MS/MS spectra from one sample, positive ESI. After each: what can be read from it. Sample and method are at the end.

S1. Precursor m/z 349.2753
over 50%:
349.2744 [C22H37O3+ (precursor)], 179.1436 [C12H19O+ (loss of C10H18O2)]
20 to 50%:
123.0808 [C8H11O+]
5 to 20%:
202.2348, 177.9721, 109.1019 [C8H13+], 109.0652 [C7H9O+], 67.0546 [C5H7+]
Result: Composition C22H37O3+; not identified further. tR 464 s.

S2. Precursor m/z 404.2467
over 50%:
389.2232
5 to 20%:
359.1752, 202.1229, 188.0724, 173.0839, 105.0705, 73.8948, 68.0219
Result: Unassigned. tR 472 s.

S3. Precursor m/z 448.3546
over 50%:
430.3441 [C26H44N3O2+ (loss of H2O)], 151.0755 [C9H11O2+]
5 to 20%:
448.3562 [C26H46N3O3+ (precursor)], 412.3343 [C26H42N3O+ (loss of 2 H2O)], 191.1068 [C12H15O2+], 152.0834 [C7H10N3O+], 150.0675 [C7H8N3O+], 123.0803 [C8H11O+], 122.0729, 121.0649 [C8H9O+], 95.0858 [C7H11+]
up to 5%:
189.0916, 177.0914, 164.0833, 109.1015, 107.0491, 105.0699, 93.0698, 91.0543, 81.0700, 79.0541, 67.0543 [C5H7+]
Result: Ion C26H46N3O3+; neutral C26H45N3O3, RDBE 6; structure open. tR 493 s.

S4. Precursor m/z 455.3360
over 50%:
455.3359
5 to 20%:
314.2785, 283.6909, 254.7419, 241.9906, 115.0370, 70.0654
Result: No confident match or formula. tR 490 s.

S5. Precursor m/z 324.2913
over 50%:
62.0605 [C2H8NO+]
20 to 50%:
324.2902 [C20H38NO2+ (precursor)]
5 to 20%:
264.2692 [C18H34N+ (loss of C2H4O2)], 95.0859 [C7H11+], 81.0702 [C6H9+], 67.0546 [C5H7+]
up to 5%:
263.0616, 98.0607 [C5H8NO+], 71.0677, 55.0548 [C4H7+]
Result: [M+H]+ of NAE 18:2, C20H37NO2 (rule-based lipid annotation). tR 482 s.

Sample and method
Organism: Mus musculus
Instrument: Q Exactive
This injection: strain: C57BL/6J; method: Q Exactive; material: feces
Data set: Hyperglycemic Gut Antibiotic Resilience
MassIVE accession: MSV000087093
